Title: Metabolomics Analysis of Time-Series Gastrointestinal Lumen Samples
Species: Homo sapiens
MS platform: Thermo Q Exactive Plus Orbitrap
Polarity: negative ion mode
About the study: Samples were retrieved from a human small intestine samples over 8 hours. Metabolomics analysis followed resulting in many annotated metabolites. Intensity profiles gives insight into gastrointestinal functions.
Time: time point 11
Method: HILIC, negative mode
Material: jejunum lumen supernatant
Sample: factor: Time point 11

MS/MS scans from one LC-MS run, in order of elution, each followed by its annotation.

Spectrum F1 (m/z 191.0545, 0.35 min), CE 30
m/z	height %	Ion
59.012	2
85.028	9	C4H5O2-
87.007	7	C3H3O3-
102.947	3
111.007	11	C5H3O3- (C2H8O3 lost)
127.038	3	C6H7O3- (CH2O2 + H2O lost)
165.949	2
191.054	100	C7H11O6- (precursor)
Composition C7H11O6-; not identified further. Likely class: Organooxygen compounds. Confidence 1.00.

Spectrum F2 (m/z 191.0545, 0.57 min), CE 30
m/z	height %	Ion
85.028	11	C4H5O2-
87.007	6	C3H3O3-
102.947	6
111.007	12	C5H3O3- (C2H8O3 lost)
127.038	3	C6H7O3- (CH2O2 + H2O lost)
145.863	2
191.054	100	C7H11O6- (precursor)
Composition C7H11O6-; not identified further. Likely class: Organooxygen compounds. Confidence 1.00.

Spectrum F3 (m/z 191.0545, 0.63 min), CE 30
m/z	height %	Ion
60.028	2
82.882	2
85.028	11	C4H5O2-
87.007	8	C3H3O3-
93.033	2	C6H5O- (CH6O5 lost)
102.947	7
111.007	17	C5H3O3- (C2H8O3 lost)
191.054	100	C7H11O6- (precursor)
Composition C7H11O6-; not identified further. Likely class: Organooxygen compounds. Confidence 1.00.

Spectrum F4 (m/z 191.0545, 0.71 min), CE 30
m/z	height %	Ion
85.028	14	C4H5O2-
87.007	8	C3H3O3-
102.947	3
111.007	15	C5H3O3- (C2H8O3 lost)
127.038	2	C6H7O3- (CH2O2 + H2O lost)
130.005	2
161.980	2
173.044	2	C7H9O5- (H2O lost)
181.816	2
191.054	100	C7H11O6- (precursor)
Composition C7H11O6-; not identified further. Likely class: Organooxygen compounds. Confidence 1.00.

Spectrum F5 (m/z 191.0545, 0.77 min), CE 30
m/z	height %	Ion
64.909	1
85.028	10	C4H5O2-
87.007	9	C3H3O3-
93.033	2	C6H5O- (CH6O5 lost)
102.947	3
111.007	14	C5H3O3- (C2H8O3 lost)
145.864	2
191.054	100	C7H11O6- (precursor)
Composition C7H11O6-; not identified further. Likely class: Organooxygen compounds. Confidence 1.00.

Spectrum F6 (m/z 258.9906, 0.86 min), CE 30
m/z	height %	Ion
135.044	1
179.033	100	C9H7O4- (SO3 lost)
179.070	10
209.975	1
258.991	24	C9H7O7S- (precursor)
Ion C9H7O7S-, likely [M-H]- of C9H8O7S; structure open. Confidence 0.98.
Chance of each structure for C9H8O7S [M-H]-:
caffeic acid 3-sulfate, O=C(O)C=Cc1ccc(O)c(OS(=O)(=O)O)c1, p=0.17
Caffeic acid 4-O-sulfate, O=C(O)C=Cc1ccc(OS(=O)(=O)O)c(O)c1, p=0.17
something else, p=0.66

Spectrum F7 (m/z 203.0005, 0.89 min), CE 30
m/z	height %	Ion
79.956	19
80.963	3
93.010	1
99.924	2
115.919	2
123.043	100	C7H7O2- (SO3 lost)
203.000	73	C7H7O5S- (precursor)
Ion C7H7O5S-, likely [M-H]- of C7H8O5S; structure open. Likely class: Organic sulfuric acids and derivatives. Confidence 1.00.

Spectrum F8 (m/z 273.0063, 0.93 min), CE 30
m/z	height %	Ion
79.956	1
101.065	1
149.059	2
154.112	1
192.995	2
193.049	100	C10H9O4- (SO3 lost)
193.082	13
205.132	2
273.006	25	C10H9O7S- (precursor)
Ion C10H9O7S-, likely [M-H]- of C10H10O7S; structure open. Confidence 0.74.

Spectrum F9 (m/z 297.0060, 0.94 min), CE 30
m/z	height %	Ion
217.028	1
217.049	100	C12H9O4- (SO3 lost)
217.084	7
297.006	13	C12H9O7S- (precursor)
Ion C12H9O7S-, likely [M-H]- of C12H10O7S; structure open. Confidence 0.99.

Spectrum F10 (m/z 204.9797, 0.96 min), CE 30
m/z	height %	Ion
57.041	1
79.956	5
81.033	7	C5H5O-
101.859	1
123.007	2
125.023	100	C6H5O3- (SO3 lost)
125.059	68
173.945	1
204.980	29	C6H5O6S- (precursor)
Ion C6H5O6S-, likely [M-H]- of C6H6O6S; structure open. Likely class: Organic sulfuric acids and derivatives. Confidence 0.93.

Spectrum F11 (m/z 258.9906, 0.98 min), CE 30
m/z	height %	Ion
135.044	4	C8H7O2-
179.033	100	C9H7O4- (SO3 lost)
179.069	15
258.991	16	C9H7O7S- (precursor)
Ion C9H7O7S-, likely [M-H]- of C9H8O7S; structure open. Confidence 0.98.
Chance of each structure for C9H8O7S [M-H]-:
caffeic acid 3-sulfate, O=C(O)C=Cc1ccc(O)c(OS(=O)(=O)O)c1, p=0.17
Caffeic acid 4-O-sulfate, O=C(O)C=Cc1ccc(OS(=O)(=O)O)c(O)c1, p=0.17
something else, p=0.66

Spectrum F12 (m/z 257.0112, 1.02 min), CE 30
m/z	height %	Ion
68.001	2
69.898	2
70.016	2
85.975	2
177.018	15	C9H5O4- (CH4O2S lost)
177.054	100	C10H9O3- (SO3 lost)
220.247	2
257.011	24	C10H9O6S- (precursor)
Ion C10H9O6S-, likely [M-H]- of C10H10O6S; structure open. Confidence 0.99.

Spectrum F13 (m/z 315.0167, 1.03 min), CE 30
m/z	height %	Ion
53.927	5
191.070	55	C11H11O3-
197.020	5
235.060	100	C12H11O5- (SO3 lost)
235.096	23
304.206	10
315.017	52	C12H11O8S- (precursor)
Composition C12H11O8S-; not identified further. Confidence 0.99.

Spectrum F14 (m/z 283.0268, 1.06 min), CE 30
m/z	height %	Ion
79.955	1
188.046	1
203.034	7	C11H7O4- (CH4O2S lost)
203.070	100	C12H11O3- (SO3 lost)
283.027	39	C12H11O6S- (precursor)
Ion C12H11O6S-, likely [M-H]- of C12H12O6S; structure open. Confidence 1.00.

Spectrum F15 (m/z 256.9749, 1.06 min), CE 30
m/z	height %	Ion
176.980	1
177.018	100	C9H5O4- (SO3 lost)
177.054	9
256.975	12	C9H5O7S- (precursor)
Composition C9H5O7S-; not identified further. Confidence 0.97.
Chance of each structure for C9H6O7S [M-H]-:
(7-hydroxy-2-oxochromen-6-yl) hydrogen sulfate, O=c1ccc2cc(OS(=O)(=O)O)c(O)cc2o1, p=0.13
something else, p=0.87

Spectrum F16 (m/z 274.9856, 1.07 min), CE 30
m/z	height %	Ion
123.043	2
151.038	6	C8H7O3-
165.018	2
195.028	100	C9H7O5- (SO3 lost)
195.065	10
202.210	1
274.986	26	C9H7O8S- (precursor)
Ion C9H7O8S-, likely [M-H]- of C9H8O8S; structure open. Confidence 1.00.
Chance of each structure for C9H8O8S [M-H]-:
3-[4-hydroxy-3-(sulfooxy)phenyl]-2-oxopropanoic acid, O=C(O)C(=O)Cc1ccc(O)c(OS(=O)(=O)O)c1, p=0.13
3-(4,5-dihydroxy-2-sulfooxyphenyl)prop-2-enoic acid, O=C(O)C=Cc1cc(O)c(O)cc1OS(=O)(=O)O, p=0.03
something else, p=0.84

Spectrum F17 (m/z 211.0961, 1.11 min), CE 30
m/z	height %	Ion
55.926	3
99.080	4	C6H11O-
120.858	3
139.112	4	C9H15O- (C2O3 lost)
167.106	100	C10H15O2- (CO2 lost)
193.086	5	C11H13O3- (H2O lost)
211.095	18	C11H15O4- (precursor)
Tentative composition C11H15O4-. Confidence 0.63.
Chance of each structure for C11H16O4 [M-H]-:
Methylenolactocin, C=C1C(=O)OC(CCCCC)C1C(=O)O, p=0.16
4-pentyl-3,3a,4,6a-tetrahydrofuro[2,3-c]furan-2,6-dione, CCCCCC1OC(=O)C2OC(=O)CC12, p=0.07
something else, p=0.77

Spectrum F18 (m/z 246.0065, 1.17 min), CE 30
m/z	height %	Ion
53.942	1
64.074	1
96.958	1
124.039	19	C6H6NO2-
166.049	100	C8H8NO3- (SO3 lost)
199.005	3
246.007	39	C8H8NO6S- (precursor)
Ion C8H8NO6S-, likely [M-H]- of C8H9NO6S; structure open. Likely class: Organic sulfuric acids and derivatives. Confidence 1.00.

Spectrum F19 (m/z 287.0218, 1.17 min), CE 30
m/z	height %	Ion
79.956	10
205.051	2
207.065	100	C11H11O4- (SO3 lost)
207.087	3
287.022	65	C11H11O7S- (precursor)
Ion C11H11O7S-, likely [M-H]- of C11H12O7S; structure open. Confidence 0.98.
Chance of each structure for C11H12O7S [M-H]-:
O=C1CCC(Cc2ccc(OS(=O)(=O)O)c(O)c2)O1, p=0.22
O=C1CCC(Cc2ccc(O)c(OS(=O)(=O)O)c2)O1, p=0.12
something else, p=0.66

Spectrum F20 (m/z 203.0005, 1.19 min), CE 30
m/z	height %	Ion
79.956	40
108.020	24	C6H4O2-•
123.043	100	C7H7O2- (SO3 lost)
124.039	1
203.001	73	C7H7O5S- (precursor)
Ion C7H7O5S-, likely [M-H]- of C7H8O5S; structure open. Likely class: Organic sulfuric acids and derivatives. Confidence 0.99.
Chance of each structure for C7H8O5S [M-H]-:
2-Methoxyphenol sulfate, COc1ccccc1OS(=O)(=O)O, p=0.26
3-Methoxyphenol sulfate, COc1cccc(OS(=O)(=O)O)c1, p=0.07
something else, p=0.67

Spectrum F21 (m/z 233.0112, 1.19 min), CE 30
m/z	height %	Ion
78.898	3
79.956	84
113.890	4
121.059	4
138.030	57	C7H6O3-•
153.054	37	C8H9O3- (SO3 lost)
217.988	40	C7H6O6S-•
233.011	100	C8H9O6S- (precursor)
Ion C8H9O6S-, likely [M-H]- of C8H10O6S; structure open. Likely class: Organic sulfuric acids and derivatives. Confidence 0.97.
Chance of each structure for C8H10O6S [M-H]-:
(2,6-dimethoxyphenyl)oxidanesulfonic acid, COc1cccc(OC)c1OS(=O)(=O)O, p=0.19
(2,3-dimethoxyphenyl) hydrogen sulfate, COc1cccc(OS(=O)(=O)O)c1OC, p=0.10
something else, p=0.71

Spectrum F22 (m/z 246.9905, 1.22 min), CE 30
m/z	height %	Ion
123.044	5	C7H7O2-
167.033	100	C8H7O4- (SO3 lost)
167.068	7
193.985	1
246.991	14	C8H7O7S- (precursor)
Ion C8H7O7S-, likely [M-H]- of C8H8O7S; structure open. Confidence 0.99.
Chance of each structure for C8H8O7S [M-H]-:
2-[4-hydroxy-3-(sulfooxy)phenyl]acetic acid, O=C(O)Cc1ccc(O)c(OS(=O)(=O)O)c1, p=0.12
vanillic acid sulfateacid lactone, COc1cc(C(=O)O)ccc1OS(=O)(=O)O, p=0.07
4-methoxy-3-(sulfooxy)benzoic acid, COc1ccc(C(=O)O)cc1OS(=O)(=O)O, p=0.05
something else, p=0.76

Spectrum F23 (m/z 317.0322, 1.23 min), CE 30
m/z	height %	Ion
59.012	2
99.008	2
149.059	26	C9H9O2-
193.086	32	C11H13O3-
201.243	2
213.853	2
237.076	100	C12H13O5- (SO3 lost)
245.862	2
304.223	2
317.032	89	C12H13O8S- (precursor)
Ion C12H13O8S-, likely [M-H]- of C12H14O8S; structure open. Confidence 0.99.

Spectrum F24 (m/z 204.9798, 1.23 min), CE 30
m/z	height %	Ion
69.033	5	C4H5O-
79.956	10
80.963	32	HO3S-
97.028	5	C5H5O2-
98.940	1
123.007	8
125.023	100	C6H5O3- (SO3 lost)
161.058	1
177.054	1
204.980	58	C6H5O6S- (precursor)
Tentative composition C6H5O6S-. Confidence 0.80.
Chance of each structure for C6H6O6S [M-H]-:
3-Hydroxy-2-methyl-4-pyrone sulfate, Cc1occc(=O)c1OS(=O)(=O)O, p=0.30
something else, p=0.70

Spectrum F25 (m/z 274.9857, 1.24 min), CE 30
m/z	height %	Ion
94.964	1
109.028	1
125.023	2
151.039	6	C8H7O3-
156.082	1
195.028	100	C9H7O5- (SO3 lost)
195.061	12
274.986	8	C9H7O8S- (precursor)
Ion C9H7O8S-, likely [M-H]- of C9H8O8S; structure open. Confidence 1.00.
Chance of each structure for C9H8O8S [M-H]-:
3-[4-hydroxy-3-(sulfooxy)phenyl]-2-oxopropanoic acid, O=C(O)C(=O)Cc1ccc(O)c(OS(=O)(=O)O)c1, p=0.13
3-(4,5-dihydroxy-2-sulfooxyphenyl)prop-2-enoic acid, O=C(O)C=Cc1cc(O)c(O)cc1OS(=O)(=O)O, p=0.03
something else, p=0.84

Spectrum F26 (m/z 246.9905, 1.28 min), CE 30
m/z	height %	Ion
123.043	6	C7H7O2-
167.033	100	C8H7O4- (SO3 lost)
246.991	21	C8H7O7S- (precursor)
Ion C8H7O7S-, likely [M-H]- of C8H8O7S; structure open. Confidence 0.99.
Chance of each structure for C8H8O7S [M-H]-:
2-[4-hydroxy-3-(sulfooxy)phenyl]acetic acid, O=C(O)Cc1ccc(O)c(OS(=O)(=O)O)c1, p=0.12
vanillic acid sulfateacid lactone, COc1cc(C(=O)O)ccc1OS(=O)(=O)O, p=0.07
4-methoxy-3-(sulfooxy)benzoic acid, COc1ccc(C(=O)O)cc1OS(=O)(=O)O, p=0.05
something else, p=0.76

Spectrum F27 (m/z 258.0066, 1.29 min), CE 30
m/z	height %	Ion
64.923	1
66.931	1
67.924	1
85.046	1
94.036	1
152.975	1
178.013	15
178.049	100	C9H8NO3- (SO3 lost)
219.845	3
221.841	15
258.007	46	C9H8NO6S- (precursor)
Ion C9H8NO6S-, likely [M-H]- of C9H9NO6S; structure open. Confidence 0.96.

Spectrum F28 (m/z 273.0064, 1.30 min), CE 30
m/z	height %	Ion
120.866	1
163.039	3
193.013	8	C9H5O5- (CH4O2S lost)
193.049	100	C10H9O4- (SO3 lost)
200.003	4
251.060	2
273.006	23	C10H9O7S- (precursor)
Ion C10H9O7S-, likely [M-H]- of C10H10O7S; structure open. Confidence 0.76.
Chance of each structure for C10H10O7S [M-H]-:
ferulic acid 4-sulfate, COc1cc(C=CC(=O)O)ccc1OS(=O)(=O)O, p=0.07
methyl 3-(4-hydroxy-3-sulfooxyphenyl)prop-2-enoate, COC(=O)C=Cc1ccc(O)c(OS(=O)(=O)O)c1, p=0.04
something else, p=0.89

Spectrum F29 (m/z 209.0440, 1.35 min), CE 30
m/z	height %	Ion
109.064	1	C7H9O- (C3O4 lost)
137.059	6	C8H9O2- (C2O3 lost)
165.055	8	C9H9O3- (CO2 lost)
181.047	1	C9H9O4- (CO lost)
191.034	2	C10H7O4- (H2O lost)
209.044	100	C10H9O5- (precursor)
Ion C10H9O5-, likely [M-H]- of C10H10O5; structure open. Confidence 0.99.

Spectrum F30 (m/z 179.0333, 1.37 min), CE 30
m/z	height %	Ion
96.874	1
102.960	1
123.043	1
135.043	4	C8H7O2- (CO2 lost)
137.023	37	C7H5O3- (C2H2O lost)
137.057	1
151.038	18	C8H7O3- (CO lost)
179.033	100	C9H7O4- (precursor)
Composition C9H7O4-; not identified further. Confidence 1.00.

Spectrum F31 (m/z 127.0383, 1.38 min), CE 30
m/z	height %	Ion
65.038	15	C5H5- (CH2O3 lost)
81.033	2	C5H5O- (CH2O2 lost)
83.049	24	C5H7O- (CO2 lost)
99.043	7	C5H7O2- (CO lost)
127.038	100	C6H7O3- (precursor)
Composition C6H7O3-; not identified further. Confidence 1.00.

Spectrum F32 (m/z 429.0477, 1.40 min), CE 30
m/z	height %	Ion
58.056	2
93.033	3
118.916	2
134.035	2
160.015	6
173.044	28	C7H9O5-
175.038	64	C10H7O3-
193.049	16	C10H9O4-
203.793	2
209.867	2
349.091	100	C17H17O8- (SO3 lost)
380.775	2
413.064	1
429.047	37	C17H17O11S- (precursor)
Ion C17H17O11S-, likely [M-H]- of C17H18O11S; structure open. Likely class: Cinnamic acids and derivatives. Confidence 0.97.
Chance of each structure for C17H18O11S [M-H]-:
COc1cc(C=CC(=O)OC2CC3(O)CC(OC3=O)C2O)ccc1OS(=O)(=O)O (in silico), p=0.13
COc1cc(C=CC(=O)OC2C(O)CC3(O)CC2OC3=O)ccc1OS(=O)(=O)O (in silico), p=0.04
COc1cc(C=CC(=O)OC2CC(C(=O)O)=CC(O)C2OS(=O)(=O)O)ccc1O (in silico), p=0.03
something else, p=0.80

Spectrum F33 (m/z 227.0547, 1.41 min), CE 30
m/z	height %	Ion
69.033	2
90.093	2
97.028	9	C5H5O2-
109.064	14	C7H9O-
111.043	3	C6H7O2-
113.023	42	C5H5O3-
121.064	2
126.903	2
139.075	9	C8H11O2- (C2O4 lost)
139.111	2
153.054	7	C8H9O3- (C2H2O3 lost)
165.054	10	C9H9O3- (CH2O3 lost)
183.065	61	C9H11O4- (CO2 lost)
227.054	100	C10H11O6- (precursor)
Composition C10H11O6-; not identified further. Confidence 0.98.
